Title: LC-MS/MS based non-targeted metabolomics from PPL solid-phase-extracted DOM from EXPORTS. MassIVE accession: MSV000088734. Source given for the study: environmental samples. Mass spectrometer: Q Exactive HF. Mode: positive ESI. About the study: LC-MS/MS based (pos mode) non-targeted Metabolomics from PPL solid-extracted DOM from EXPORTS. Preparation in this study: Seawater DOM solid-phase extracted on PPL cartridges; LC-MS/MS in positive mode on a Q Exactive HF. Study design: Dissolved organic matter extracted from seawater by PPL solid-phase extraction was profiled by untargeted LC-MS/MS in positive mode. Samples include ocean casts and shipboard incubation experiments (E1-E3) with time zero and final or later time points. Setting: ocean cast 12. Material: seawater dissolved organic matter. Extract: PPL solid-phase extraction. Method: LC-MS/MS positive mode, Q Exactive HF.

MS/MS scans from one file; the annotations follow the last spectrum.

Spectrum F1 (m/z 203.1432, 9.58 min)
MAJOR, > 40 %: 69.0705 [C5H9+ (loss of C9H10O)] / 203.1431 [C14H19O+ (precursor)]
MODERATE, 10–40 %: 95.0496 [C6H7O+ (loss of C8H12)] / 105.0702 [C8H9+ (loss of C6H10O)] / 119.0858 [C9H11+ (loss of C5H8O)] / 143.0856 [C11H11+ (loss of C3H8O)] / 145.1012 [C11H13+ (loss of C3H6O)] / 157.1012 [C12H13+ (loss of C2H6O)] / 159.1170 [C12H15+ (loss of C2H4O)] / 185.1325 [C14H17+ (loss of H2O)]
Spectrum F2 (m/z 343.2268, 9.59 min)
MAJOR, > 40 %: 169.1011 [C13H13+ (loss of C9H18O3)] / 225.1637 [C17H21+ (loss of C5H10O3)] / 297.2208
MODERATE, 10–40 %: 95.0860 [C7H11+] / 177.1276 [C12H17O+ (loss of C10H14O2)] / 183.1167 [C14H15+ (loss of C8H16O3)] / 223.1481 [C17H19+ (loss of C5H12O3)] / 241.1584 / 279.2103 / 325.2159
Spectrum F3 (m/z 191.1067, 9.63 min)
MAJOR, > 40 %: 191.1068 [C12H15O2+ (precursor)]
MODERATE, 10–40 %: 107.0857 [C8H11+ (loss of C4H4O2)] / 121.1014 [C9H13+ (loss of C3H2O2)] / 133.1012 [C10H13+ (loss of C2H2O2)] / 135.0807 [C9H11O+ (loss of C3H4O)] / 135.1169 [C10H15+ (loss of C2O2)] / 145.1012 [C11H13+ (loss of CH2O2)] / 167.9771 / 173.0962 [C12H13O+ (loss of H2O)] / 173.1321
Spectrum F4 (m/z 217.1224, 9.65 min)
MAJOR, > 40 %: 171.1169 [C13H15+ (loss of CH2O2)] / 217.1233 [C14H17O2+ (precursor)]
MODERATE, 10–40 %: 105.0703 [C8H9+ (loss of C6H8O2)] / 119.0859 [C9H11+ (loss of C5H6O2)] / 131.0858 [C10H11+ (loss of C4H6O2)] / 157.1014 [C12H13+ (loss of C2H4O2)] / 161.0966 [C11H13O+ (loss of C3H4O)] / 175.1118 [C12H15O+ (loss of C2H2O)] / 189.1274 [C13H17O+ (loss of CO)] / 202.0988 [C13H14O2+•]
Spectrum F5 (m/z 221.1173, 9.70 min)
MAJOR, > 40 %: 57.0706 [C4H9+ (loss of C9H8O3)] / 147.0441 [C9H7O2+ (loss of C4H10O)]
MODERATE, 10–40 %: 165.0548 [C9H9O3+ (loss of C4H8)] / 203.1068 [C13H15O2+ (loss of H2O)]
MINOR, ≤ 10 %: 119.0494 [C8H7O+ (loss of C5H10O2)]

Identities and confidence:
F1 (203.1432): Ion formula C14H19O+; adduct and structure open.
F2 (343.2268): Ion formula C22H31O3+; adduct and structure open.
F3 (191.1067): Ion formula C12H15O2+; adduct and structure open.
F4 (217.1224): Ion formula C14H17O2+; adduct and structure open.
F5 (221.1173): C13H17O3+; most likely C13H16O3 as [M+H]+. No structure assigned. Likely class: Cinnamic acids and derivatives. Estimated probability 1.00.
Candidates for C13H16O3 [M+H]+, with the chance of each: 3-(3-tert-butyl-4-hydroxyphenyl)prop-2-enoic acid, CC(C)(C)c1cc(C=CC(=O)O)ccc1O, p=0.47; 3-(4-butoxyphenyl)prop-2-enoic acid, CCCCOc1ccc(C=CC(=O)O)cc1, p=0.06; 3-(5-tert-butyl-2-hydroxyphenyl)prop-2-enoic acid, CC(C)(C)c1ccc(O)c(C=CC(=O)O)c1, p=0.05; 3-[4-(2-methylpropoxy)phenyl]prop-2-enoic acid, CC(C)COc1ccc(C=CC(=O)O)cc1, p=0.04; none of these, p=0.38
